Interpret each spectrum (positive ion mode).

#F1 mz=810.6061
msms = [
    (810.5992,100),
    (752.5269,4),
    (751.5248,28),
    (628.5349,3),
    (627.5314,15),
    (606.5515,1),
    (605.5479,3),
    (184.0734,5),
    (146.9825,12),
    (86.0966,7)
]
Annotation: Composition C44H86NNaO8P+; not identified further. Class: Glycerophospholipids. Retention 408 s.

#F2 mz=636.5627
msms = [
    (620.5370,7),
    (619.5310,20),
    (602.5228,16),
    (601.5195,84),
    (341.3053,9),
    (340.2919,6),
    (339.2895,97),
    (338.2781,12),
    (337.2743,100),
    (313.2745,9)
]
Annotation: Head-group and chain ions give diacylglycerol: DG 18:1_18:2, C39H70O5, [M+NH4]+. Retention 409 s.

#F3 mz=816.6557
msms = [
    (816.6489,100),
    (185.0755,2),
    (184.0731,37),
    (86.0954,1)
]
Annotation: C46H91NO8P+; most likely C46H90NO8P as [M+H]+. No structure assigned. Class: Glycerophospholipids. Retention 417 s.

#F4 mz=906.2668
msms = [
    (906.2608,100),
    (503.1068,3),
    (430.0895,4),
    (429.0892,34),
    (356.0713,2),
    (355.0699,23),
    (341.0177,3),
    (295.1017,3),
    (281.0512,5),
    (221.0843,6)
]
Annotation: No annotation. Retention 426 s.

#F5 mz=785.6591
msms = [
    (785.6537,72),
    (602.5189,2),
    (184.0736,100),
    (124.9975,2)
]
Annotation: sphingomyelin; SM 40:2;O2; C45H89N2O6P; [M+H]+. Retention 405 s.

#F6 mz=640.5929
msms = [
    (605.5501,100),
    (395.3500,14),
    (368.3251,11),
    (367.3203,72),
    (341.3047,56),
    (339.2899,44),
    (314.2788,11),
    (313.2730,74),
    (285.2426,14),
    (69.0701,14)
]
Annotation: [M+NH4]+ of DG 36:1, C39H74O5 (rule-based lipid annotation). Retention 429 s.

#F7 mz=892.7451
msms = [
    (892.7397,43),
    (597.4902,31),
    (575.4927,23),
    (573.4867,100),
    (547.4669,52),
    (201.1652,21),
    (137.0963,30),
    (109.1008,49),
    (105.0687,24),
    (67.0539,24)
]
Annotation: Level 3: TG 54:8 | C57H94O6 | [M+NH4]+. Retention 458 s.

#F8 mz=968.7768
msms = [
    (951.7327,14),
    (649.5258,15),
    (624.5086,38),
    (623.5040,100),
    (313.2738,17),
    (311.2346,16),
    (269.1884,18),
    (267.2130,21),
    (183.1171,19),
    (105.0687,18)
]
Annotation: [M+NH4]+ of TG 60:12, C63H98O6 (rule-based lipid annotation). Only the total of carbons and double bonds is known. Retention 459 s.

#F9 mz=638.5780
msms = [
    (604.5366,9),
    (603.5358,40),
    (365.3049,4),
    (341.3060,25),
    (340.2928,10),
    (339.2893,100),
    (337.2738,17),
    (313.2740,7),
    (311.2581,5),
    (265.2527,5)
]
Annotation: Composition C39H76NO5+; not identified further. Class: Glycerolipids. Retention 419 s.

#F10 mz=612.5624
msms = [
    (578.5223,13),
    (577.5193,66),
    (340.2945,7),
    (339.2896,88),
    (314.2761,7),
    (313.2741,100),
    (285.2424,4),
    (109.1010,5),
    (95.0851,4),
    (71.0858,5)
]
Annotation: Fragments are those of a diacylglycerol. Mass fits DG 16:0_18:1, C37H70O5, as [M+NH4]+. Retention 418 s.

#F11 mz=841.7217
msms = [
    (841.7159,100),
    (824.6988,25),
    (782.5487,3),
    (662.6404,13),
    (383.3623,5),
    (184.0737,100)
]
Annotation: Fragments are those of a sphingomyelin. Mass fits SM 44:2;O2, C49H97N2O6P, as [M+H]+. Only the total of carbons and double bonds is known. Retention 434 s.

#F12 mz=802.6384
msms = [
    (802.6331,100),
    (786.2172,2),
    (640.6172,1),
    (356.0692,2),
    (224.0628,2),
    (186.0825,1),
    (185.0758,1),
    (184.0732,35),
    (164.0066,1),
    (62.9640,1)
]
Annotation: [M+H]+ of PC 37:1, C45H88NO8P (rule-based lipid annotation). Sum composition; the individual chains are not resolved. Retention 412 s.

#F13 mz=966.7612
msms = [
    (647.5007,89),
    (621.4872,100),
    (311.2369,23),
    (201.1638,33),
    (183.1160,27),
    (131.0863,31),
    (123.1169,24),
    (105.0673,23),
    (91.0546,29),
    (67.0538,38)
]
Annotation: C63H100NO6+; most likely C63H96O6 as [M+NH4]+. No structure assigned. Retention 450 s.

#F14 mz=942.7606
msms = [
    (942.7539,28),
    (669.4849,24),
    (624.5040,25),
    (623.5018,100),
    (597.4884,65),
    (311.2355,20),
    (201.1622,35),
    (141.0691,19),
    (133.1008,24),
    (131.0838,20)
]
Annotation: Level 3: TG 58:11 | C61H96O6 | [M+NH4]+. Only the total of carbons and double bonds is known. Retention 455 s.

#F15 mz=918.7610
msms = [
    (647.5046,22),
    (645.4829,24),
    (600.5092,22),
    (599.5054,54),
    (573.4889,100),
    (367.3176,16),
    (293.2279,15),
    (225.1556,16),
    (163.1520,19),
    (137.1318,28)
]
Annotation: Composition C59H100NO6+; not identified further. Retention 460 s.

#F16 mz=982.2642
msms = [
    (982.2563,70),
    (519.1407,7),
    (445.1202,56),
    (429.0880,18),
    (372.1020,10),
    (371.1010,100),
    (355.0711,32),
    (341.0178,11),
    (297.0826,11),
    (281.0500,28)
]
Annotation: Unknown. Retention 403 s.

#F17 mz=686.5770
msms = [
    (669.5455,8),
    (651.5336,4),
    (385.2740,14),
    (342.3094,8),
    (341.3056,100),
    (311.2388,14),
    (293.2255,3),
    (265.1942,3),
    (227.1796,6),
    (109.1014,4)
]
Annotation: diacylglycerol; DG 18:0_22:6; C43H72O5; [M+NH4]+. Retention 414 s.

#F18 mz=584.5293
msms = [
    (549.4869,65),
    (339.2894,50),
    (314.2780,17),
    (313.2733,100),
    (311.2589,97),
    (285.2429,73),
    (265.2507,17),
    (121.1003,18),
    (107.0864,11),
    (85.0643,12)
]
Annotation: [M+NH4]+ of DG 32:1, C35H66O5 (rule-based lipid annotation). Sum composition; the individual chains are not resolved. Retention 404 s.

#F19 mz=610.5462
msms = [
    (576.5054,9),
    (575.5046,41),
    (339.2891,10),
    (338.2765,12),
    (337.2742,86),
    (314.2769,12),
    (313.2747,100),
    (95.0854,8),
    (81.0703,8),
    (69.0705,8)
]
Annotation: DG 16:0_18:2, C37H68O5, [M+NH4]+; diacylglycerol by its class-specific fragments. Retention 406 s.

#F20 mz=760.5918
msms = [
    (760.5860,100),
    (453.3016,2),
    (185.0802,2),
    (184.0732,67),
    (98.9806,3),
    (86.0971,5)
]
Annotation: PC 34:1, C42H82NO8P, [M+H]+; phosphatidylcholine by its class-specific fragments. Only the total of carbons and double bonds is known. Retention 403 s.

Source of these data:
Instrument: 6560 Q-TOF LC/MS
Study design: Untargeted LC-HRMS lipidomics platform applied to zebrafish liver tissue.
Run type: pooled QC
Project: Lipidomics of zebrafish liver tissues
Repository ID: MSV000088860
